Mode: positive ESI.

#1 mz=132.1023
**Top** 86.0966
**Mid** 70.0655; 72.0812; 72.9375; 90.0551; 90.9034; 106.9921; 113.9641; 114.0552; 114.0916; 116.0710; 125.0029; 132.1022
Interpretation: C6H14NO2+; most likely C6H13NO2 as [M+H]+. No structure assigned. RT = 0.7 min.
Peaks:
- m/z 70.0655 C4H8N+ (C2H6O2 lost)
- m/z 72.0812 C4H10N+ (C2H4O2 lost)
- m/z 86.0966 C5H12N+ (CH2O2 lost)
- m/z 90.0551 C3H8NO2+ (C3H6 lost)
- m/z 114.0916 C6H12NO+ (H2O lost)
- m/z 116.0710 C5H10NO2+ (CH4 lost)
- m/z 132.1022 C6H14NO2+ precursor

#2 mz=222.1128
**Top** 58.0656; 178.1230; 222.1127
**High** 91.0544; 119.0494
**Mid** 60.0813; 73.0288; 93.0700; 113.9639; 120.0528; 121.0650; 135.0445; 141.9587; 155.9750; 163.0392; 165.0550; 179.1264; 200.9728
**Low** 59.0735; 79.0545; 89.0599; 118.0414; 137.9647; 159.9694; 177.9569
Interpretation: The ion is C12H16NO3+. RT = 0.8 min.
Peaks:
- m/z 58.0656 C3H8N+
- m/z 60.0813 C3H10N+
- m/z 73.0288 C3H5O2+
- m/z 79.0545 C6H7+
- m/z 91.0544 C7H7+
- m/z 93.0700 C7H9+
- m/z 119.0494 C8H7O+
- m/z 121.0650 C8H9O+
- m/z 135.0445 C8H7O2+ (C4H9NO lost)
- m/z 163.0392 C9H7O3+ (C3H9N lost)
- m/z 165.0550 C9H9O3+ (C3H7N lost)
- m/z 178.1230 C11H16NO+ (CO2 lost)
- m/z 222.1127 C12H16NO3+ precursor

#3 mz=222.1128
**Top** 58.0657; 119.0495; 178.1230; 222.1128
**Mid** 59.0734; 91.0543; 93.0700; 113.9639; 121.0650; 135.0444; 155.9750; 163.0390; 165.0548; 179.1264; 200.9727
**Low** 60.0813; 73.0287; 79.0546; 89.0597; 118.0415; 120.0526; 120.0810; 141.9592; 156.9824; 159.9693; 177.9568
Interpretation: The ion is C12H16NO3+. RT = 1.0 min.
Peaks:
- m/z 58.0657 C3H8N+
- m/z 60.0813 C3H10N+
- m/z 73.0287 C3H5O2+
- m/z 79.0546 C6H7+
- m/z 91.0543 C7H7+
- m/z 93.0700 C7H9+
- m/z 119.0495 C8H7O+
- m/z 120.0810 C8H10N+
- m/z 121.0650 C8H9O+
- m/z 135.0444 C8H7O2+ (C4H9NO lost)
- m/z 163.0390 C9H7O3+ (C3H9N lost)
- m/z 165.0548 C9H9O3+ (C3H7N lost)
- m/z 178.1230 C11H16NO+ (CO2 lost)
- m/z 222.1128 C12H16NO3+ precursor

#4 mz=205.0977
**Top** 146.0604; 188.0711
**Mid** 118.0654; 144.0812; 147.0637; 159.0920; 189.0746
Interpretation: C11H12N2O2, seen as [M+H]+. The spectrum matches Tryptophan, NC(Cc1c[nH]c2ccccc12)C(=O)O (MSI level 2). Ambiguous: O=C(O)CNCc1c[nH]c2ccccc12 fits too. Compound class: Organoheterocyclic compounds > Indoles and derivatives. RT = 1.1 min.
Peaks:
- m/z 118.0654 C8H8N+ (C3H5NO2 lost)
- m/z 144.0812 C10H10N+ (CH3NO2 lost)
- m/z 146.0604 C9H8NO+ (C2H5NO lost)
- m/z 159.0920 C10H11N2+ (CH2O2 lost)
- m/z 188.0711 C11H10NO2+ (NH3 lost)

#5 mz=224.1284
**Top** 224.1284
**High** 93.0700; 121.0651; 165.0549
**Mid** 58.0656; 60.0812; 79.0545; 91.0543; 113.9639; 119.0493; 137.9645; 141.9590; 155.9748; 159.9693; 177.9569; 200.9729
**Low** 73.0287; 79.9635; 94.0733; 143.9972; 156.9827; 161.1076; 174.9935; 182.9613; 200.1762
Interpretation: The ion is C12H18NO3+. RT = 1.2 min.
Peaks:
- m/z 58.0656 C3H8N+
- m/z 60.0812 C3H10N+
- m/z 73.0287 C3H5O2+
- m/z 79.0545 C6H7+
- m/z 91.0543 C7H7+
- m/z 93.0700 C7H9+
- m/z 119.0493 C8H7O+
- m/z 121.0651 C8H9O+
- m/z 165.0549 C9H9O3+ (C3H9N lost)
- m/z 224.1284 C12H18NO3+ precursor

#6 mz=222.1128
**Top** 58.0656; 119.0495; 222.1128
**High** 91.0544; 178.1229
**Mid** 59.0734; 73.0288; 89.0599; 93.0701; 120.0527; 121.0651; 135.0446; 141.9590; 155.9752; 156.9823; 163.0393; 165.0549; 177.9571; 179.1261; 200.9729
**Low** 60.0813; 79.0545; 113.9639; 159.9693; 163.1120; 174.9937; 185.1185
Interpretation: The ion is C12H16NO3+. RT = 1.2 min.
Peaks:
- m/z 58.0656 C3H8N+
- m/z 60.0813 C3H10N+
- m/z 73.0288 C3H5O2+
- m/z 79.0545 C6H7+
- m/z 91.0544 C7H7+
- m/z 93.0701 C7H9+
- m/z 119.0495 C8H7O+
- m/z 121.0651 C8H9O+
- m/z 135.0446 C8H7O2+ (C4H9NO lost)
- m/z 163.0393 C9H7O3+ (C3H9N lost)
- m/z 163.1120 C11H15O+ (CHNO2 lost)
- m/z 165.0549 C9H9O3+ (C3H7N lost)
- m/z 178.1229 C11H16NO+ (CO2 lost)
- m/z 222.1128 C12H16NO3+ precursor

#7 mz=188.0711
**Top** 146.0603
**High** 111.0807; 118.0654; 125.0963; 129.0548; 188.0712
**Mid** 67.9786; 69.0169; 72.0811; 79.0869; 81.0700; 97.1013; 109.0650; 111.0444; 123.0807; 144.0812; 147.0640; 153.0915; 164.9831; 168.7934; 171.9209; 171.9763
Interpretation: The ion is C11H10NO2+. RT = 1.2 min.
Peaks:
- m/z 111.0444 C6H7O2+ (C5H3N lost)
- m/z 118.0654 C8H8N+ (C3H2O2 lost)
- m/z 144.0812 C10H10N+ (CO2 lost)
- m/z 146.0603 C9H8NO+ (C2H2O lost)
- m/z 188.0712 C11H10NO2+ precursor

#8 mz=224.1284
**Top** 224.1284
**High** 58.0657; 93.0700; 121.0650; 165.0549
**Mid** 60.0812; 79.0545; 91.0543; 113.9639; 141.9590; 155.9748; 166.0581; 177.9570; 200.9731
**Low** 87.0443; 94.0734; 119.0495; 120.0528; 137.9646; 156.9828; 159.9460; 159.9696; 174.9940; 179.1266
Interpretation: The ion is C12H18NO3+. RT = 1.4 min.
Peaks:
- m/z 58.0657 C3H8N+
- m/z 60.0812 C3H10N+
- m/z 79.0545 C6H7+
- m/z 87.0443 C4H7O2+
- m/z 91.0543 C7H7+
- m/z 93.0700 C7H9+
- m/z 119.0495 C8H7O+
- m/z 121.0650 C8H9O+
- m/z 165.0549 C9H9O3+ (C3H9N lost)
- m/z 224.1284 C12H18NO3+ precursor

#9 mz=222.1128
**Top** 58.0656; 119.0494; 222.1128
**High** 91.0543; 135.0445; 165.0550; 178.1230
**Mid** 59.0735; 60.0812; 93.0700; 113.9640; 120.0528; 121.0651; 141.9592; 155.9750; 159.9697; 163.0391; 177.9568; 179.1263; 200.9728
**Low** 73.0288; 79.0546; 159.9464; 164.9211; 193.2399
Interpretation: The ion is C12H16NO3+. RT = 1.4 min.
Peaks:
- m/z 58.0656 C3H8N+
- m/z 60.0812 C3H10N+
- m/z 73.0288 C3H5O2+
- m/z 79.0546 C6H7+
- m/z 91.0543 C7H7+
- m/z 93.0700 C7H9+
- m/z 119.0494 C8H7O+
- m/z 121.0651 C8H9O+
- m/z 135.0445 C8H7O2+ (C4H9NO lost)
- m/z 163.0391 C9H7O3+ (C3H9N lost)
- m/z 165.0550 C9H9O3+ (C3H7N lost)
- m/z 178.1230 C11H16NO+ (CO2 lost)
- m/z 222.1128 C12H16NO3+ precursor

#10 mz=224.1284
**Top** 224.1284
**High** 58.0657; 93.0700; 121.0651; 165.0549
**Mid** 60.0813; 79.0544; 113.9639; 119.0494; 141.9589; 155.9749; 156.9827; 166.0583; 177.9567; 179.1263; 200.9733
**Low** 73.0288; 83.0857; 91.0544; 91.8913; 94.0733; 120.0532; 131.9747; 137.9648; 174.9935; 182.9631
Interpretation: The ion is C12H18NO3+. RT = 1.5 min.
Peaks:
- m/z 58.0657 C3H8N+
- m/z 60.0813 C3H10N+
- m/z 73.0288 C3H5O2+
- m/z 79.0544 C6H7+
- m/z 83.0857 C6H11+
- m/z 91.0544 C7H7+
- m/z 93.0700 C7H9+
- m/z 119.0494 C8H7O+
- m/z 121.0651 C8H9O+
- m/z 165.0549 C9H9O3+ (C3H9N lost)
- m/z 224.1284 C12H18NO3+ precursor

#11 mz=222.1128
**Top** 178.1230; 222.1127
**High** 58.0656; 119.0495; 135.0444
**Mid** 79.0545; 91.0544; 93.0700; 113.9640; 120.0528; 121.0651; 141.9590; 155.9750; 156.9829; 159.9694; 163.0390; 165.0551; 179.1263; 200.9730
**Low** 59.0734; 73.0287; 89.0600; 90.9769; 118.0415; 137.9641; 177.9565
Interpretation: The ion is C12H16NO3+. RT = 1.6 min.
Peaks:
- m/z 58.0656 C3H8N+
- m/z 73.0287 C3H5O2+
- m/z 79.0545 C6H7+
- m/z 91.0544 C7H7+
- m/z 93.0700 C7H9+
- m/z 119.0495 C8H7O+
- m/z 121.0651 C8H9O+
- m/z 135.0444 C8H7O2+ (C4H9NO lost)
- m/z 163.0390 C9H7O3+ (C3H9N lost)
- m/z 165.0551 C9H9O3+ (C3H7N lost)
- m/z 178.1230 C11H16NO+ (CO2 lost)
- m/z 222.1127 C12H16NO3+ precursor

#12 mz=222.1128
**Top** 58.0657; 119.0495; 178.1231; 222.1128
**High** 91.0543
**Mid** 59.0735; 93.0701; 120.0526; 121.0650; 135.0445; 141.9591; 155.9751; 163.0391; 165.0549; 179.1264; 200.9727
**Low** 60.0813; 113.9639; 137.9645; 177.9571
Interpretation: The ion is C12H16NO3+. RT = 1.7 min.
Peaks:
- m/z 58.0657 C3H8N+
- m/z 60.0813 C3H10N+
- m/z 91.0543 C7H7+
- m/z 93.0701 C7H9+
- m/z 119.0495 C8H7O+
- m/z 121.0650 C8H9O+
- m/z 135.0445 C8H7O2+ (C4H9NO lost)
- m/z 163.0391 C9H7O3+ (C3H9N lost)
- m/z 165.0549 C9H9O3+ (C3H7N lost)
- m/z 178.1231 C11H16NO+ (CO2 lost)
- m/z 222.1128 C12H16NO3+ precursor

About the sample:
Species: Homo sapiens
Acquired on: Q Exactive
Run details: material: serum
Title: U19 T1000 Serum Untargeted Metabolomics
